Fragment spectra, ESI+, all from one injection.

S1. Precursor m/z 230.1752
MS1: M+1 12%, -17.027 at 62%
55.0548:0.07 (C4H7+)
67.0548:0.22 (C5H7+)
69.0704:0.06 (C5H9+)
79.0548:0.10 (C6H7+)
81.0703:0.10 (C6H9+)
82.0737:0.03
83.0860:0.05 (C6H11+)
85.0288:0.03
85.0651:0.06 (C5H9O+)
91.0546:0.06 (C7H7+)
93.0702:0.09 (C7H9+)
95.0495:0.07 (C6H7O+)
95.0860:0.05 (C7H11+)
99.0443:0.03
107.0860:0.14 (C8H11+)
109.0651:0.48 (C7H9O+)
109.1014:0.15 (C8H13+)
110.0687:0.06
111.0807:0.08 (C7H11O+)
119.0857:0.06 (C9H11+)
121.1012:0.21 (C9H13+)
135.1167:0.05 (C10H15+ (loss of C2H9NO3))
137.0962:0.42 (C9H13O+ (loss of C3H11NO2))
149.1325:0.13 (C11H17+ (loss of CH7NO3))
153.0916:0.08 (C9H13O2+ (loss of C3H11NO))
155.0704:0.87
155.1078:0.03
159.1167:0.03
167.1432:0.03
170.0895:0.04
177.1274:0.21 (C12H17O+ (loss of 2 H2O + NH3))
195.1036:0.05
195.1173:0.03
195.1380:1.00 (C12H19O2+ (loss of H2O + NH3))
213.1127:0.07
213.1481:0.25
Call: Likely formula C12H20O3 ([M+NH4]+, ion C12H24NO3+). Confidence 0.98. Retention time: 0.4 min. Energy setting: 57.

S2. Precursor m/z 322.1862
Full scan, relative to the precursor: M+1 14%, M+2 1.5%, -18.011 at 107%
53.0393:0.26 (C4H5+)
55.0547:0.66 (C4H7+)
57.0341:0.79 (C3H5O+)
59.0497:0.18 (C3H7O+)
67.0548:0.24 (C5H7+)
69.0341:0.42 (C4H5O+)
71.0499:0.36 (C4H7O+)
73.0655:0.29 (C4H9O+)
75.0445:0.23 (C3H7O2+)
79.0546:0.19 (C6H7+)
83.0497:0.29 (C5H7O+)
85.0284:0.13 (C4H5O2+)
85.0653:0.45 (C5H9O+)
91.0547:0.24 (C7H7+)
93.0701:0.19 (C7H9+)
95.0495:0.22 (C6H7O+)
95.0860:0.57 (C7H11+)
97.0650:0.71 (C6H9O+)
99.0444:1.00 (C5H7O2+)
101.0604:0.26 (C5H9O2+)
109.0658:0.13 (C7H9O+)
111.0808:0.91 (C7H11O+)
113.0598:0.56 (C6H9O2+)
157.0859:0.20 (C8H13O3+)
208.2016:0.13
Call: Tentative composition C14H28NO7+. Confidence 0.90. Retention time: 0.4 min. Energy setting: 57.

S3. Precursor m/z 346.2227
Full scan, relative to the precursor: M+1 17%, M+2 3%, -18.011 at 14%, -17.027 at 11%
55.0547:0.29 (C4H7+)
57.0340:0.15 (C3H5O+)
59.0497:0.22 (C3H7O+)
67.0549:0.31 (C5H7+)
69.0339:0.09 (C4H5O+)
69.0705:0.33 (C5H9+)
71.0496:0.20 (C4H7O+)
73.0655:0.12 (C4H9O+)
79.0547:0.24 (C6H7+)
81.0702:0.19 (C6H9+)
83.0495:0.09 (C5H7O+)
83.0860:0.14 (C6H11+)
91.0545:0.18 (C7H7+)
93.0701:0.17 (C7H9+)
95.0496:0.27 (C6H7O+)
95.0861:0.30 (C7H11+)
97.0653:0.85 (C6H9O+)
99.0444:0.81 (C5H7O2+)
99.0808:0.20 (C6H11O+)
101.0599:0.37 (C5H9O2+)
107.0858:0.15 (C8H11+)
109.0647:0.21 (C7H9O+)
109.1014:0.16 (C8H13+)
111.0444:0.12 (C6H7O2+)
111.0807:0.45 (C7H11O+)
113.0600:1.00 (C6H9O2+)
115.0756:0.22 (C6H11O2+)
119.0858:0.10 (C9H11+)
121.1014:0.16 (C9H13+)
123.0809:0.38 (C8H11O+)
127.0754:0.12 (C7H11O2+)
137.0960:0.15 (C9H13O+)
157.0860:0.25 (C8H13O3+)
269.1382:0.10 (C14H21O5+ (loss of C3H11NO))
295.1895:0.34
346.2225:0.19 (C17H32NO6+ precursor)
Call: The ion is C17H32NO6+. Confidence 0.95. Retention time: 0.4 min. Energy setting: 57.

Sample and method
Mass spectrometer: Thermo Q Exactive HF hybrid Orbitrap
Run type: blank
Title: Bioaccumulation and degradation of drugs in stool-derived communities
